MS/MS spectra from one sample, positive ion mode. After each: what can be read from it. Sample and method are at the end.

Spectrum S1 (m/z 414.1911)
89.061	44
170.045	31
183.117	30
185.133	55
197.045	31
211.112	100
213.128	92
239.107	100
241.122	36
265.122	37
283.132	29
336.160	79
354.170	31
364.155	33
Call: Ion C23H28NO6+, likely [M+H]+ of C23H27NO6; structure open. Retention time: 807 s.
Fragment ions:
170.045 = C7H8NO4+
183.117 = C14H15+
185.133 = C14H17+
197.045 = C9H9O5+
211.112 = C15H15O+
213.128 = C15H17O+
239.107 = C16H15O2+
241.122 = C16H17O2+
336.160 = C21H22NO3+ (loss of C2H6O3)
354.170 = C21H24NO4+ (loss of C2H4O2)
364.155 = C22H22NO4+ (loss of CH6O2)

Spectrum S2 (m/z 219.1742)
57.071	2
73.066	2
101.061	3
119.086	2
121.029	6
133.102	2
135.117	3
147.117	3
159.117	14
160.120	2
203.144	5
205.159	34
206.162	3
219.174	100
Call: Ion formula C15H23O+; adduct and structure open. Retention time: 810 s.
Fragment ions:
57.071 = C4H9+
73.066 = C4H9O+
119.086 = C9H11+
133.102 = C10H13+ (loss of C5H10O)
135.117 = C10H15+ (loss of C5H8O)
147.117 = C11H15+ (loss of C4H8O)
159.117 = C12H15+ (loss of C3H8O)
203.144 = C14H19O+ (loss of CH4)
205.159 = C14H21O+ (loss of CH2)
219.174 = C15H23O+ (precursor)

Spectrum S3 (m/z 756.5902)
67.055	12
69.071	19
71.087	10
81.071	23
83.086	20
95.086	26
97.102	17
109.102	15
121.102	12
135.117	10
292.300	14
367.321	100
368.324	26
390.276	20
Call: Ion C43H83NO7P+, likely [M+H]+ of C43H82NO7P; structure open. Likely class: Glycerophospholipids. Retention time: 810 s.
Fragment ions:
67.055 = C5H7+
69.071 = C5H9+
71.087 = C5H11+
81.071 = C6H9+
83.086 = C6H11+
95.086 = C7H11+
97.102 = C7H13+
109.102 = C8H13+
121.102 = C9H13+
135.117 = C10H15+
292.300 = C20H38N+
367.321 = C23H43O3+
390.276 = C24H38O4+•

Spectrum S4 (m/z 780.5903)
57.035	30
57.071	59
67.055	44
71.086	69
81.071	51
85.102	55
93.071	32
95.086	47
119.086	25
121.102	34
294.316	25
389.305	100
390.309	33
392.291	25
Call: Ion formula C45H83NO7P+; adduct and structure open. Likely class: Glycerophospholipids. Retention time: 811 s.
Fragment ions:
57.035 = C3H5O+
57.071 = C4H9+
67.055 = C5H7+
71.086 = C5H11+
81.071 = C6H9+
85.102 = C6H13+
93.071 = C7H9+
95.086 = C7H11+
119.086 = C9H11+
121.102 = C9H13+
294.316 = C20H40N+
389.305 = C25H41O3+

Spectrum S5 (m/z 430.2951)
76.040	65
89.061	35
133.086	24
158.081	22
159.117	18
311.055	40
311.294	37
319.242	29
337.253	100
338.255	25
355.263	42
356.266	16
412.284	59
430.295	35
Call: Ion formula C26H40NO4+; adduct and structure open. Retention time: 811 s.
Fragment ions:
76.040 = C2H6NO2+
158.081 = C7H12NO3+
159.117 = C12H15+
319.242 = C24H31+
337.253 = C24H33O+ (loss of C2H7NO3)
355.263 = C24H35O2+ (loss of C2H5NO2)
412.284 = C26H38NO3+ (loss of H2O)
430.295 = C26H40NO4+ (precursor)

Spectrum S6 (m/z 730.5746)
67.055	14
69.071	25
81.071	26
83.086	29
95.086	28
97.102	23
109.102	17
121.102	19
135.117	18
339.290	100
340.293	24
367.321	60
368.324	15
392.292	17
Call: Ion formula C41H81NO7P+; adduct and structure open. Likely class: Glycerophospholipids. Retention time: 812 s.
Fragment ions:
67.055 = C5H7+
69.071 = C5H9+
81.071 = C6H9+
83.086 = C6H11+
95.086 = C7H11+
97.102 = C7H13+
109.102 = C8H13+
121.102 = C9H13+
135.117 = C10H15+
339.290 = C21H39O3+
367.321 = C23H43O3+
392.292 = C24H40O4+•

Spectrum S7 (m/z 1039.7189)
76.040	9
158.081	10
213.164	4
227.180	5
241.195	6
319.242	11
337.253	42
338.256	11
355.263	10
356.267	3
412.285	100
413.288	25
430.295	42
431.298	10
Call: Unassigned. Retention time: 812 s.

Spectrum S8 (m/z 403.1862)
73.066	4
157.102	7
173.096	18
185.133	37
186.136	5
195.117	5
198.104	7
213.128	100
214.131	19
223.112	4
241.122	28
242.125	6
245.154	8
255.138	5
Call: Unknown. Retention time: 814 s.

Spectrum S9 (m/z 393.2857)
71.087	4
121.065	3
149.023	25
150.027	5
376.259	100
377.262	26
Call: Ion formula probably C21H37N4O3+. Retention time: 815 s.
Possible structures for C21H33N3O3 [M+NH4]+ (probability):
CC(C)(C)C(=O)Nc1cc(NC(=O)C(C)(C)C)cc(NC(=O)C(C)(C)C)c1: 0.25
other: 0.75
Fragment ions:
71.087 = C5H11+
149.023 = C8H5O3+
376.259 = C21H34N3O3+ (loss of NH3)

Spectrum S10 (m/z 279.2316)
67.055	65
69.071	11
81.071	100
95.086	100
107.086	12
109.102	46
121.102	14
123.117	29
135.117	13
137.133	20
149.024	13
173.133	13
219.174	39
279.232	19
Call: Ion formula C18H31O2+; adduct and structure open. Likely class: Fatty Acyls. Retention time: 818 s.
Fragment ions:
67.055 = C5H7+
69.071 = C5H9+
81.071 = C6H9+
95.086 = C7H11+
107.086 = C8H11+
109.102 = C8H13+
121.102 = C9H13+
123.117 = C9H15+
135.117 = C10H15+
137.133 = C10H17+
219.174 = C15H23O+ (loss of C3H8O)
279.232 = C18H31O2+ (precursor)

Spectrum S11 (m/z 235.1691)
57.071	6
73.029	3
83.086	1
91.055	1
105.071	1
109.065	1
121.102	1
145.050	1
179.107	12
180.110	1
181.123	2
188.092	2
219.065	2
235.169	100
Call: Ion formula C15H23O2+; adduct and structure open. Retention time: 820 s.
Fragment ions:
57.071 = C4H9+
73.029 = C3H5O2+
83.086 = C6H11+
91.055 = C7H7+
105.071 = C8H9+
109.065 = C7H9O+
121.102 = C9H13+
179.107 = C11H15O2+ (loss of C4H8)
181.123 = C11H17O2+ (loss of C4H6)
235.169 = C15H23O2+ (precursor)

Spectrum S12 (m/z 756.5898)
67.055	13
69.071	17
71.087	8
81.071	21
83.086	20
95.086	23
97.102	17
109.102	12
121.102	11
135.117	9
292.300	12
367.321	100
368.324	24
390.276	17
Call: Ion C43H83NO7P+, likely [M+H]+ of C43H82NO7P; structure open. Likely class: Glycerophospholipids. Retention time: 821 s.
Fragment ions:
67.055 = C5H7+
69.071 = C5H9+
71.087 = C5H11+
81.071 = C6H9+
83.086 = C6H11+
95.086 = C7H11+
97.102 = C7H13+
109.102 = C8H13+
121.102 = C9H13+
135.117 = C10H15+
292.300 = C20H38N+
367.321 = C23H43O3+
390.276 = C24H38O4+•

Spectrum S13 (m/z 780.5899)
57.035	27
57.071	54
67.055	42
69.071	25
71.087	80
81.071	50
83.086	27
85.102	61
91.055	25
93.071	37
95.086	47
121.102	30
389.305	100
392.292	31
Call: Ion formula C45H83NO7P+; adduct and structure open. Likely class: Glycerophospholipids. Retention time: 822 s.
Fragment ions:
57.035 = C3H5O+
57.071 = C4H9+
67.055 = C5H7+
69.071 = C5H9+
71.087 = C5H11+
81.071 = C6H9+
83.086 = C6H11+
85.102 = C6H13+
91.055 = C7H7+
93.071 = C7H9+
95.086 = C7H11+
121.102 = C9H13+
389.305 = C25H41O3+
392.292 = C20H43NO4P+

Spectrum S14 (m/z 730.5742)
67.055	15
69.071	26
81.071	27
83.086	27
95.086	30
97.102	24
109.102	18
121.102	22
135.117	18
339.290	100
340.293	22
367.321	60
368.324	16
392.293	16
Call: Ion formula C41H81NO7P+; adduct and structure open. Retention time: 822 s.
Fragment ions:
67.055 = C5H7+
69.071 = C5H9+
81.071 = C6H9+
83.086 = C6H11+
95.086 = C7H11+
97.102 = C7H13+
109.102 = C8H13+
121.102 = C9H13+
135.117 = C10H15+
339.290 = C21H39O3+
367.321 = C23H43O3+
392.293 = C20H43NO4P+

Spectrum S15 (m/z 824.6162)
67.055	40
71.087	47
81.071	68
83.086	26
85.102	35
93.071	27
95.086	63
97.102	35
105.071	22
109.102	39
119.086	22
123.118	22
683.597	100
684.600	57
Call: Ion formula C47H87NO8P+; adduct and structure open. Likely class: Glycerophospholipids. Retention time: 823 s.
Fragment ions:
67.055 = C5H7+
71.087 = C5H11+
81.071 = C6H9+
83.086 = C6H11+
85.102 = C6H13+
93.071 = C7H9+
95.086 = C7H11+
97.102 = C7H13+
105.071 = C8H9+
109.102 = C8H13+
119.086 = C9H11+
123.118 = C9H15+
683.597 = C45H79O4+

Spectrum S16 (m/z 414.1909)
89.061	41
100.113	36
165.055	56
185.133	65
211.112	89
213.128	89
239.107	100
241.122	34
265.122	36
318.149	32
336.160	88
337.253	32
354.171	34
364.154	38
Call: Ion C23H28NO6+, likely [M+H]+ of C23H27NO6; structure open. Retention time: 826 s.
Fragment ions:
100.113 = C6H14N+
165.055 = C9H9O3+
185.133 = C14H17+
211.112 = C15H15O+
213.128 = C15H17O+
239.107 = C16H15O2+
265.122 = C18H17O2+
318.149 = C21H20NO2+ (loss of C2H8O4)
336.160 = C21H22NO3+ (loss of C2H6O3)
354.171 = C21H24NO4+ (loss of C2H4O2)

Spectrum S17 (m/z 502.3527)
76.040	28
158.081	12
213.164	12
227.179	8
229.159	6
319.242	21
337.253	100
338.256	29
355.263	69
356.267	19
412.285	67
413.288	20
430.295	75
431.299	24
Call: Ion formula C30H48NO5+; adduct and structure open. Retention time: 828 s.
Fragment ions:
76.040 = C2H6NO2+
158.081 = C7H12NO3+
213.164 = C16H21+
229.159 = C16H21O+
337.253 = C24H33O+
355.263 = C24H35O2+
412.285 = C26H38NO3+ (loss of C4H10O2)
430.295 = C26H40NO4+ (loss of C4H8O)

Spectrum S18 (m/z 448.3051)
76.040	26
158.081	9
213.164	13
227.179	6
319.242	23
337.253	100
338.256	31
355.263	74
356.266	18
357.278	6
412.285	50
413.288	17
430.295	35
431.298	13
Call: Ion formula C26H42NO5+; adduct and structure open. Likely class: Steroids and steroid derivatives. Retention time: 828 s.
Fragment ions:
76.040 = C2H6NO2+
158.081 = C7H12NO3+
213.164 = C16H21+
319.242 = C24H31+
337.253 = C24H33O+
355.263 = C24H35O2+ (loss of C2H7NO3)
412.285 = C26H38NO3+ (loss of 2 H2O)
430.295 = C26H40NO4+ (loss of H2O)

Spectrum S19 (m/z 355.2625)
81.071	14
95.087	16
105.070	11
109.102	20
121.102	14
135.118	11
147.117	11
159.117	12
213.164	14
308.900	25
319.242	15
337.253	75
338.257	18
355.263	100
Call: Ion formula C24H35O2+; adduct and structure open. Likely class: Steroids and steroid derivatives. Co-elutes with S17, which gives this ion as a fragment: possibly formed in the source. Retention time: 829 s.
Fragment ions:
81.071 = C6H9+
95.087 = C7H11+
105.070 = C8H9+
109.102 = C8H13+
121.102 = C9H13+
135.118 = C10H15+
147.117 = C11H15+
159.117 = C12H15+
213.164 = C16H21+
319.242 = C24H31+ (loss of 2 H2O)
337.253 = C24H33O+ (loss of H2O)
355.263 = C24H35O2+ (precursor)

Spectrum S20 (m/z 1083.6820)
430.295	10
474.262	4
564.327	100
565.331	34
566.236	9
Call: No annotation. Retention time: 830 s.

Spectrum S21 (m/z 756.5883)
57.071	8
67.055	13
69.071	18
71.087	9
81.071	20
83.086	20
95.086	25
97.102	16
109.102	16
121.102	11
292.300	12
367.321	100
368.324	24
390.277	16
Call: Ion C43H83NO7P+, likely [M+H]+ of C43H82NO7P; structure open. Likely class: Glycerophospholipids. Retention time: 831 s.
Fragment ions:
57.071 = C4H9+
67.055 = C5H7+
69.071 = C5H9+
71.087 = C5H11+
81.071 = C6H9+
83.086 = C6H11+
95.086 = C7H11+
97.102 = C7H13+
109.102 = C8H13+
121.102 = C9H13+
292.300 = C20H38N+
367.321 = C23H43O3+
390.277 = C20H41NO4P+

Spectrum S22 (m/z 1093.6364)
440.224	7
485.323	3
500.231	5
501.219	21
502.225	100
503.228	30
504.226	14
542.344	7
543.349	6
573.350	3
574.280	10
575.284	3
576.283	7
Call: No confident match or formula. Retention time: 832 s.

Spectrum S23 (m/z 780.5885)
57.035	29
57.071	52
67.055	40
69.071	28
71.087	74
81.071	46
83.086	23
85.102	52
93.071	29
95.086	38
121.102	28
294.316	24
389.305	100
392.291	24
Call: Ion formula C45H83NO7P+; adduct and structure open. Retention time: 833 s.
Fragment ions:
57.035 = C3H5O+
57.071 = C4H9+
67.055 = C5H7+
69.071 = C5H9+
71.087 = C5H11+
81.071 = C6H9+
83.086 = C6H11+
85.102 = C6H13+
93.071 = C7H9+
95.086 = C7H11+
121.102 = C9H13+
294.316 = C20H40N+
389.305 = C25H41O3+

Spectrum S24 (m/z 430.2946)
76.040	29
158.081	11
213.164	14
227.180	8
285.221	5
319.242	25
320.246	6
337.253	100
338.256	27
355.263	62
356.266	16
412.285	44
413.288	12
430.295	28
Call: Ion formula C26H40NO4+; adduct and structure open. Likely class: Steroids and steroid derivatives. Retention time: 834 s.
Fragment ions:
76.040 = C2H6NO2+
158.081 = C7H12NO3+
213.164 = C16H21+
227.180 = C17H23+
285.221 = C20H29O+
319.242 = C24H31+
337.253 = C24H33O+ (loss of C2H7NO3)
355.263 = C24H35O2+ (loss of C2H5NO2)
412.285 = C26H38NO3+ (loss of H2O)
430.295 = C26H40NO4+ (precursor)

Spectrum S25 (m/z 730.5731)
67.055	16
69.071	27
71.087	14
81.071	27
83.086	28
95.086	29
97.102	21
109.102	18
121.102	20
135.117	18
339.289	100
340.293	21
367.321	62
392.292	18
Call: Ion formula C41H81NO7P+; adduct and structure open. Likely class: Glycerophospholipids. Retention time: 834 s.
Fragment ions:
67.055 = C5H7+
69.071 = C5H9+
71.087 = C5H11+
81.071 = C6H9+
83.086 = C6H11+
95.086 = C7H11+
97.102 = C7H13+
109.102 = C8H13+
121.102 = C9H13+
135.117 = C10H15+
339.289 = C21H39O3+
367.321 = C23H43O3+
392.292 = C20H43NO4P+

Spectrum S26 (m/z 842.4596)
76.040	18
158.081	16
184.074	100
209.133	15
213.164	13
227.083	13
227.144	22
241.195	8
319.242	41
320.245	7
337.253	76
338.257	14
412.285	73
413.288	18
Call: No annotation. Retention time: 835 s.

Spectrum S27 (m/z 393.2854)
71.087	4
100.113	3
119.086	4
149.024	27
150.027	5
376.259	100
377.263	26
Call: Ion formula probably C21H37N4O3+. Retention time: 836 s.
Possible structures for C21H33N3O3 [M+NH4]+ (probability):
CC(C)(C)C(=O)Nc1cc(NC(=O)C(C)(C)C)cc(NC(=O)C(C)(C)C)c1: 0.25
other: 0.75
Fragment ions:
71.087 = C5H11+
149.024 = C8H5O3+
376.259 = C21H34N3O3+ (loss of NH3)

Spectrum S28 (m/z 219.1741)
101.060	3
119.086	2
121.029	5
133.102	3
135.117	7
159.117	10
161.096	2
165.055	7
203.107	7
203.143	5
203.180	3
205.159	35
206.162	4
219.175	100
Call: Ion formula C15H23O+; adduct and structure open. Retention time: 836 s.
Possible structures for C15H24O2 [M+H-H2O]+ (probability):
2,6-di-tert-butyl-4-methoxyphenol, COc1cc(C(C)(C)C)c(O)c(C(C)(C)C)c1: 0.12
3,5-Di-tert-butyl-4-hydroxybenzyl alcohol, CC(C)(C)c1cc(CO)cc(C(C)(C)C)c1O: 0.10
other: 0.78
Fragment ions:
119.086 = C9H11+
133.102 = C10H13+ (loss of C5H10O)
135.117 = C10H15+ (loss of C5H8O)
159.117 = C12H15+ (loss of C3H8O)
161.096 = C11H13O+ (loss of C4H10)
203.143 = C14H19O+ (loss of CH4)
205.159 = C14H21O+ (loss of CH2)
219.175 = C15H23O+ (precursor)

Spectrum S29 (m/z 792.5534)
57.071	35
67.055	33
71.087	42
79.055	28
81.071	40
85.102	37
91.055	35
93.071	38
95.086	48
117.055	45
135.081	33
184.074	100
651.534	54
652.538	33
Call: Ion formula C45H79NO8P+; adduct and structure open. Likely class: Glycerophospholipids. Retention time: 837 s.
Fragment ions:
57.071 = C4H9+
67.055 = C5H7+
71.087 = C5H11+
79.055 = C6H7+
81.071 = C6H9+
85.102 = C6H13+
91.055 = C7H7+
93.071 = C7H9+
95.086 = C7H11+
117.055 = C5H9O3+
135.081 = C9H11O+
184.074 = C5H15NO4P+

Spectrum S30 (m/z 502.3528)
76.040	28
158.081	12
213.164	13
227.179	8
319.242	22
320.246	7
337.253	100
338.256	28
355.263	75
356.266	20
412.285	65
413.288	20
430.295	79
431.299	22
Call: Ion formula C30H48NO5+; adduct and structure open. Retention time: 838 s.
Fragment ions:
76.040 = C2H6NO2+
158.081 = C7H12NO3+
213.164 = C16H21+
227.179 = C17H23+
337.253 = C24H33O+
355.263 = C24H35O2+
412.285 = C26H38NO3+ (loss of C4H10O2)
430.295 = C26H40NO4+ (loss of C4H8O)

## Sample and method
Species: Fusarium fujikuroi
Acquired on: Q Exactive
Treatment: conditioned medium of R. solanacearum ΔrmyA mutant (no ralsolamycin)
Medium: low-nitrogen ICI medium (6 mM NH4NO3)
Material: culture extract
Project: Fusarium
